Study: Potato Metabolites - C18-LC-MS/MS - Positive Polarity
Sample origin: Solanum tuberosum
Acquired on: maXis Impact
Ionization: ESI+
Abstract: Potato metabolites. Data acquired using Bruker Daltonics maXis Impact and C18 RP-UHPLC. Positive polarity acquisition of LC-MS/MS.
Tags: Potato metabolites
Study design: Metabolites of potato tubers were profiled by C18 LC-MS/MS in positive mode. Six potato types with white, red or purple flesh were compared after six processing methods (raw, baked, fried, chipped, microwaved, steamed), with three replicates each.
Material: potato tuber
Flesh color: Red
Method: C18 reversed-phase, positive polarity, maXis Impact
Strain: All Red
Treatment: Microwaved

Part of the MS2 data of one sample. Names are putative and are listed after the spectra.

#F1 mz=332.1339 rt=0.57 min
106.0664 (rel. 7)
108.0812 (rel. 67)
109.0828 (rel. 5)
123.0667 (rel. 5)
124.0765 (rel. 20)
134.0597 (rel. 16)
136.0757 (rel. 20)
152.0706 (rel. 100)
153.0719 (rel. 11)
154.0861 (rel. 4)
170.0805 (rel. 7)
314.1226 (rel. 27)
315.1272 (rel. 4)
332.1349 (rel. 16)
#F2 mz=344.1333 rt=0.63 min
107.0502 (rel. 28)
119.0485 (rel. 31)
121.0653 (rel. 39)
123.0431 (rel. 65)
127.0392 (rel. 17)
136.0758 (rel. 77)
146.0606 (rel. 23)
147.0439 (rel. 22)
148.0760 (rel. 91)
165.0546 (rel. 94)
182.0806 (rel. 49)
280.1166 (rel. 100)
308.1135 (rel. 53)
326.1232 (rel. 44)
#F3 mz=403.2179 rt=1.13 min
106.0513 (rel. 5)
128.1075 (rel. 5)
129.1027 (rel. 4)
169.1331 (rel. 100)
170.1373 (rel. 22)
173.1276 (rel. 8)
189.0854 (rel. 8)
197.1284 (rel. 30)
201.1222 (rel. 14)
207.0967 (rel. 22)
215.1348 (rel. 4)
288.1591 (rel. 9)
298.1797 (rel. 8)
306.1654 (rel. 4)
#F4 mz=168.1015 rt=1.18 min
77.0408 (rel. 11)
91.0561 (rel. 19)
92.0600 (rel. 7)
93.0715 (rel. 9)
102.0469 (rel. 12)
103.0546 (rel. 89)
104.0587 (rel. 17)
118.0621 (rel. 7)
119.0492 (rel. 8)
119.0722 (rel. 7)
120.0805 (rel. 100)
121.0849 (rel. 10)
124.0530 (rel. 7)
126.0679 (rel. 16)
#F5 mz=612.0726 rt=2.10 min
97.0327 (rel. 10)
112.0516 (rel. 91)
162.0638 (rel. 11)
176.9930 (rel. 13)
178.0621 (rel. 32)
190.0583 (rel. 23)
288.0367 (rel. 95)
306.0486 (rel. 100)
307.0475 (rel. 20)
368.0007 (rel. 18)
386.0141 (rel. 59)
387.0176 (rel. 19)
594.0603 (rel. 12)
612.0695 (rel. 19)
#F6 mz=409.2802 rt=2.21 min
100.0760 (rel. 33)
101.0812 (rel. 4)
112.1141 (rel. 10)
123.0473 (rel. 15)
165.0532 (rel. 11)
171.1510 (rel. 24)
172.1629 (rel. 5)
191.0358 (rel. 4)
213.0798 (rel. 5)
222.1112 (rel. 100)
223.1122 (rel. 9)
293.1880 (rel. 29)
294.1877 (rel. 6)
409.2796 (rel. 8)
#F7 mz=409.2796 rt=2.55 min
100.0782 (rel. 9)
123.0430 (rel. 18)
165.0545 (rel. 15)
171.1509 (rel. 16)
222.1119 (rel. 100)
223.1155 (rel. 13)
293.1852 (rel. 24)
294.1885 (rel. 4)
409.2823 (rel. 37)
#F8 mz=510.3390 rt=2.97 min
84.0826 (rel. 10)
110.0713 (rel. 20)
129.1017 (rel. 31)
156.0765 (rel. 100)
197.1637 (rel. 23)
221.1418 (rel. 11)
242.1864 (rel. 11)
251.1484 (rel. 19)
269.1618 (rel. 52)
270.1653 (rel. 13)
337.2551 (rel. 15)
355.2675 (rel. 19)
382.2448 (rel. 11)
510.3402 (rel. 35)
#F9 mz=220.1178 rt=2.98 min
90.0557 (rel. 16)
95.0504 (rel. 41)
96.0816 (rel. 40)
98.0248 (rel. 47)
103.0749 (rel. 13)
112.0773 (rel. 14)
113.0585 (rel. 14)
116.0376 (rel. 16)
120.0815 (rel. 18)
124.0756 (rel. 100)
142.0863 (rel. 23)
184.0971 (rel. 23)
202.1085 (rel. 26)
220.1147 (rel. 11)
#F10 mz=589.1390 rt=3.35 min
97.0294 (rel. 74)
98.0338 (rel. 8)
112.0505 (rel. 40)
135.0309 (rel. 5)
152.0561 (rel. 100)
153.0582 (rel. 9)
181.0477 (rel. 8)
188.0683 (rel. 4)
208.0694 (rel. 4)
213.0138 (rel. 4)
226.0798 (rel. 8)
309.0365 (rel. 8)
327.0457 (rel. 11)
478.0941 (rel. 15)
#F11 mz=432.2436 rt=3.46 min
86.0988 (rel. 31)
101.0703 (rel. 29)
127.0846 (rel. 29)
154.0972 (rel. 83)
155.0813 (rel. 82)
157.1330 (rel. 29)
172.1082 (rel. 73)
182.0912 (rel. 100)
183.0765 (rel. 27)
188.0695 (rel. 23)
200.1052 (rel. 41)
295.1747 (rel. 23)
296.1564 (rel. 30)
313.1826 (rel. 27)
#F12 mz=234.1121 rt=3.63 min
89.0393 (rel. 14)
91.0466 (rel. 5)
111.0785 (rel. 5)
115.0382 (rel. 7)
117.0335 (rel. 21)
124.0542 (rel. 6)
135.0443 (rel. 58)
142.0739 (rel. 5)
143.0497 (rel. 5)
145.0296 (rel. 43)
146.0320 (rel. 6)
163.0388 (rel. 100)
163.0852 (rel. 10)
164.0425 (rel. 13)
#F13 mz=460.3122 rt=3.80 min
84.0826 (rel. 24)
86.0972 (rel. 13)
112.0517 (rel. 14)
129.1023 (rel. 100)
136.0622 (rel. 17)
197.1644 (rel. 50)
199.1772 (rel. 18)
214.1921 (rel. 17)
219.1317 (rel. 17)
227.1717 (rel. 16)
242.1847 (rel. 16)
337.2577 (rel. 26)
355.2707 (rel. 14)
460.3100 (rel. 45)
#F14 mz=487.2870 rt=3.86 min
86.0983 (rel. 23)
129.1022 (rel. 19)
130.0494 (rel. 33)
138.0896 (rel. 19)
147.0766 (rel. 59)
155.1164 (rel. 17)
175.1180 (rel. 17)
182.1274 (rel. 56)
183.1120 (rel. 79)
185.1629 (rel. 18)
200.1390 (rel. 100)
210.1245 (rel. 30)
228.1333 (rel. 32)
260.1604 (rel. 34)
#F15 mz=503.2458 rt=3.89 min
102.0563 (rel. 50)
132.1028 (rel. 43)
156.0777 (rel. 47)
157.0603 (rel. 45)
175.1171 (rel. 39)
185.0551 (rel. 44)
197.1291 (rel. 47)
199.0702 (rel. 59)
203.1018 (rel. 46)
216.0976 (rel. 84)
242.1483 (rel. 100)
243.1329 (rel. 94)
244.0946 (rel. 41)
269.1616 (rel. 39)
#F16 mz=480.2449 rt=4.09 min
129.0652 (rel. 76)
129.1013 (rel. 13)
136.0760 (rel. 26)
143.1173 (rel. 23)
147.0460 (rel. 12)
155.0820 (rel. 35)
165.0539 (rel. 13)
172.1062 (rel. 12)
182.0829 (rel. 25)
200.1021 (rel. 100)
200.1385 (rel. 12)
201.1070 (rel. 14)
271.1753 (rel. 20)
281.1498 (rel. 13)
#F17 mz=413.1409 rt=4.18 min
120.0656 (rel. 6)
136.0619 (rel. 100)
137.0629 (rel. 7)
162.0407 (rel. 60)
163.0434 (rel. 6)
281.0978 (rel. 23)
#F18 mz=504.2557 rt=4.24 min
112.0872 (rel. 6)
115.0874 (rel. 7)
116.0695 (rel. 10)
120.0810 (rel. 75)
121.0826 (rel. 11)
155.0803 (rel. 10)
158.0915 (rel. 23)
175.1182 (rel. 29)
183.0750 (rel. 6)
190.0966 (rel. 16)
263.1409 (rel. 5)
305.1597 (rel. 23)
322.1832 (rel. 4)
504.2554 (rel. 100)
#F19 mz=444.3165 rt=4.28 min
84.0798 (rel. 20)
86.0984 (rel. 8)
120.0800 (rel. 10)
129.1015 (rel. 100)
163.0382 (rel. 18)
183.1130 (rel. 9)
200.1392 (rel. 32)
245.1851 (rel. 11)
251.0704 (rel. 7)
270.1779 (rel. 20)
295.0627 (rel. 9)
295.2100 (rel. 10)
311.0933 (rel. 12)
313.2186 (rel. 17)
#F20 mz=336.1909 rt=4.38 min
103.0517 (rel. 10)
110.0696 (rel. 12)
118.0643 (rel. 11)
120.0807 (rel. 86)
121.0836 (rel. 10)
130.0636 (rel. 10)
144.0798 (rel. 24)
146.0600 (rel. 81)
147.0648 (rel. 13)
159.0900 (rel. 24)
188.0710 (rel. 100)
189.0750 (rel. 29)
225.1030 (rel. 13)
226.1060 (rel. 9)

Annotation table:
F1 (332.1339): Composition C14H22NO8+; not identified further. Class: Pyridines and derivatives.
Peak formulas, by exact mass: 332.1349 C14H22NO8+ precursor; 314.1226 C14H20NO7+ loss of H2O; 170.0805 C8H12NO3+ loss of C6H10O5; 154.0861 C8H12NO2+ loss of C6H10O6; 152.0706 C8H10NO2+ loss of C6H12O6; 136.0757 C8H10NO+ loss of C6H12O7; 134.0597 C8H8NO+ loss of C6H14O7; 124.0765 C7H10NO+; 108.0812 C7H10N+
F2 (344.1333): Composition C15H22NO8+; not identified further. Class: Carboxylic acids and derivatives.
Peak formulas, by exact mass: 326.1232 C15H20NO7+ loss of H2O; 308.1135 C15H18NO6+ loss of 2 H2O; 280.1166 C14H18NO5+ loss of CH2O2 + H2O; 182.0806 C9H12NO3+ loss of C6H10O5; 165.0546 C9H9O3+ loss of C6H13NO5; 148.0760 C9H10NO+ loss of C6H12O7; 147.0439 C9H7O2+ loss of C6H15NO6; 146.0606 C9H8NO+ loss of C6H14O7; 136.0758 C8H10NO+; 127.0392 C6H7O3+; 123.0431 C7H7O2+; 121.0653 C8H9O+; 119.0485 C8H7O+; 107.0502 C7H7O+
F3 (403.2179): Likely formula C17H30N4O7 ([M+H]+, ion C17H31N4O7+). Class: Polypeptides.
Peak formulas, by exact mass: 306.1654 C12H24N3O6+ loss of C5H7NO; 207.0967 C7H15N2O5+ loss of C10H16N2O2; 201.1222 C9H17N2O3+; 197.1284 C10H17N2O2+; 173.1276 C8H17N2O2+; 169.1331 C9H17N2O+; 128.1075 C7H14NO+
Candidates for C17H30N4O7 [M+H]+, with the chance of each: CC(C)C(NC(=O)C1CCCN1)C(=O)NC(C(=O)NC(CO)C(=O)O)C(C)O (in silico): 0.19; other: 0.81
F4 (168.1015): Likely formula C9H13NO2 ([M+H]+, ion C9H14NO2+).
Peak formulas, by exact mass: 119.0492 C8H7O+ loss of CH7NO; 103.0546 C8H7+ loss of CH7NO2; 102.0469 C8H6+•
F5 (612.0726): Likely formula C18H23N5O15P2 ([M+H]+, ion C18H24N5O15P2+). Class: Pyrimidine nucleotides.
Peak formulas, by exact mass: 612.0695 C18H24N5O15P2+ precursor; 594.0603 C18H22N5O14P2+ loss of H2O; 176.9930 C3H4N3O4P+•
Candidates for C18H23N5O15P2 [M+H]+, with the chance of each: Nc1ccn(C2OC3COP(=O)(O)OC4C(COP(=O)(O)OC3C2O)OC(n2ccc(=O)[nH]c2=O)C4O)c(=O)n1: 0.11; Nc1ccn(C2OC(COP(=O)(O)OC3C(CO)OC(n4ccc(=O)[nH]c4=O)C3O)C3OP(=O)(O)OC32)c(=O)n1 (in silico): 0.06; other: 0.83
F6 (409.2802): Likely formula C21H36N4O4 ([M+H]+, ion C21H37N4O4+). Class: Phenols.
Peak formulas, by exact mass: 409.2796 C21H37N4O4+ precursor; 293.1880 C16H25N2O3+ loss of C5H12N2O; 165.0532 C7H7N3O2+•; 100.0760 C5H10NO+
Candidates for C21H36N4O4 [M+H]+, with the chance of each: CC(=O)NCCCNCCCCNCCCNC(=O)CCc1ccc(O)c(O)c1 (in silico): 0.20; CC(=O)NCCCNCCCCN(CCCN)C(=O)CCc1ccc(O)c(O)c1 (in silico): 0.03; other: 0.77
F7 (409.2796): Likely formula C21H36N4O4 ([M+H]+, ion C21H37N4O4+). Class: Phenols.
Peak formulas, by exact mass: 409.2823 C21H37N4O4+ precursor; 293.1852 C16H25N2O3+ loss of C5H12N2O; 222.1119 C12H16NO3+ loss of C9H21N3O; 165.0545 C9H9O3+; 123.0430 C5H5N3O+•
Candidates for C21H36N4O4 [M+H]+, with the chance of each: CC(=O)NCCCNCCCCNCCCNC(=O)CCc1ccc(O)c(O)c1 (in silico): 0.20; CC(=O)NCCCNCCCCN(CCCN)C(=O)CCc1ccc(O)c(O)c1 (in silico): 0.03; other: 0.77
F8 (510.3390): Likely formula C24H43N7O5 ([M+H]+, ion C24H44N7O5+). Class: Polypeptides.
Peak formulas, by exact mass: 510.3402 C24H44N7O5+ precursor; 382.2448 C18H32N5O4+ loss of C6H12N2O; 355.2675 C13H35N6O5+ loss of C11H9N; 337.2551 C13H33N6O4+ loss of C11H11NO; 269.1618 C12H21N4O3+; 242.1864 C12H24N3O2+; 221.1418 C13H19NO2+•; 156.0765 C6H10N3O2+; 110.0713 C5H8N3+
F9 (220.1178): Composition C9H18NO5+; not identified further.
Peak formulas, by exact mass: 202.1085 C9H16NO4+ loss of H2O; 184.0971 C9H14NO3+ loss of 2 H2O; 142.0863 C7H12NO2+ loss of C2H6O3; 124.0756 C7H10NO+ loss of C2H8O4; 103.0749 C5H11O2+ loss of C4H7NO3; 98.0248 C4H4NO2+ loss of C5H14O3; 96.0816 C6H10N+ loss of C3H8O5; 95.0504 C6H7O+ loss of C3H11NO4; 90.0557 C3H8NO2+ loss of C6H10O3
F10 (589.1390): Composition C19H26N8O12P+; not identified further.
Peak formulas, by exact mass: 112.0505 C4H6N3O+; 97.0294 C5H5O2+
F11 (432.2436): Likely formula C18H33N5O7 ([M+H]+, ion C18H34N5O7+).
Peak formulas, by exact mass: 296.1564 C9H22N5O6+ loss of C9H12O; 183.0765 C8H11N2O3+; 172.1082 C7H14N3O2+; 157.1330 C8H17N2O+; 155.0813 C7H11N2O2+; 154.0972 C7H12N3O+; 101.0703 C4H9N2O+
Candidates for C18H33N5O7 [M+H]+, with the chance of each: CC(C)CC(NC(=O)C(C)NC(=O)C(N)CCC(N)=O)C(=O)NC(C(=O)O)C(C)O (in silico): 0.12; CCC(C)C(NC(=O)C(C)NC(=O)C(N)CCC(N)=O)C(=O)NC(C(=O)O)C(C)O (in silico): 0.04; other: 0.84
F12 (234.1121): Composition C13H16NO3+; not identified further.
Peak formulas, by exact mass: 163.0388 C9H7O3+ loss of C4H9N; 145.0296 C9H5O2+ loss of C4H11NO; 143.0497 C10H7O+ loss of C3H9NO2; 135.0443 C8H7O2+ loss of C5H9NO; 117.0335 C8H5O+ loss of C5H11NO2; 115.0382 C5H7O3+ loss of C8H9N; 89.0393 C7H5+ loss of C6H11NO3
F13 (460.3122): Likely formula C21H41N5O6 ([M+H]+, ion C21H42N5O6+). Class: Polypeptides.
Peak formulas, by exact mass: 460.3100 C21H42N5O6+ precursor; 355.2707 C18H35N4O3+ loss of C3H7NO3; 337.2577 C17H37O6+ loss of C4H5N5; 214.1921 C11H24N3O+; 197.1644 C11H21N2O+; 136.0622 C5H6N5+; 86.0972 C5H12N+
F14 (487.2870): Likely formula C21H38N6O7 ([M+H]+, ion C21H39N6O7+). Class: Polypeptides.
Peak formulas, by exact mass: 260.1604 C11H22N3O4+; 210.1245 C10H16N3O2+; 200.1390 C9H18N3O2+; 182.1274 C7H14N6+•; 175.1180 C6H15N4O2+; 147.0766 C5H11N2O3+; 138.0896 C6H10N4+•; 130.0494 C5H8NO3+
Candidates for C21H38N6O7 [M+H]+, with the chance of each: CC(C)CC(NC(=O)C(NC(=O)C(N)CCC(N)=O)C(C)C)C(=O)NC(CCC(N)=O)C(=O)O (in silico): 0.11; CCC(C)C(NC(=O)C(NC(=O)C(N)CCC(N)=O)C(C)C)C(=O)NC(CCC(N)=O)C(=O)O (in silico): 0.04; other: 0.85
F15 (503.2458): Likely formula C20H34N6O9 ([M+H]+, ion C20H35N6O9+).
Peak formulas, by exact mass: 242.1483 C9H18N6O2+•; 216.0976 C8H14N3O4+; 197.1291 C10H17N2O2+; 185.0551 C7H9N2O4+; 157.0603 C6H9N2O3+; 156.0777 C6H10N3O2+; 132.1028 C6H14NO2+
F16 (480.2449): Likely formula C22H33N5O7 ([M+H]+, ion C22H34N5O7+).
Peak formulas, by exact mass: 281.1498 C14H21N2O4+ loss of C8H13N3O3; 271.1753 C12H23N4O3+; 200.1385 C9H18N3O2+; 200.1021 C8H14N3O3+; 182.0829 C12H10N2+•; 165.0539 C9H9O3+; 155.0820 C7H11N2O2+; 143.1173 C7H15N2O+; 136.0760 C8H10NO+; 129.0652 C5H9N2O2+
Candidates for C22H33N5O7 [M+H]+, with the chance of each: CC(N)C(=O)NCC(=O)NC(C)C(=O)NC(C(=O)NC(Cc1ccc(O)cc1)C(=O)O)C(C)C (in silico): 0.13; CC(NC(=O)C(N)CCC(N)=O)C(=O)NC(C(=O)NC(Cc1ccc(O)cc1)C(=O)O)C(C)C (in silico): 0.04; other: 0.83
F17 (413.1409): [M+H]+, C15H20N6O8, CC(O)C(NC(=O)Nc1ncnc2c1ncn2C1OC(CO)C(O)C1O)C(=O)O, N6-Threonylcarbamoyladenosine [level 2]. (Nucleosides, nucleotides, and analogues / Purine nucleosides).
Peak formulas, by exact mass: 136.0619 C5H6N5+ protonated adenine
F18 (504.2557): Likely formula C23H33N7O6 ([M+H]+, ion C23H34N7O6+).
Peak formulas, by exact mass: 504.2554 C23H34N7O6+ precursor; 322.1832 C10H24N7O5+ loss of C13H10O; 263.1409 C14H19N2O3+; 175.1182 C6H15N4O2+; 155.0803 C5H9N5O+•; 115.0874 C5H11N2O+; 112.0872 C5H10N3+
Candidates for C23H33N7O6 [M+H]+, with the chance of each: CC(NC(=O)C1CCC(=O)N1)C(=O)NC(Cc1ccccc1)C(=O)NC(CCCNC(=N)N)C(=O)O (in silico): 0.22; other: 0.78
F19 (444.3165): Likely formula C21H41N5O5 ([M+H]+, ion C21H42N5O5+). Class: Polypeptides.
Peak formulas, by exact mass: 270.1779 C8H24N5O5+ loss of C13H18; 200.1392 C9H18N3O2+; 183.1130 C9H15N2O2+; 84.0798 C5H10N+
F20 (336.1909): Likely formula C17H25N3O4 ([M+H]+, ion C17H26N3O4+).
Peak formulas, by exact mass: 225.1030 C14H13N2O+ loss of C3H13NO3; 188.0710 C11H10NO2+ loss of C6H16N2O2; 146.0600 C9H8NO+ loss of C8H18N2O3; 118.0643 C8H8N+
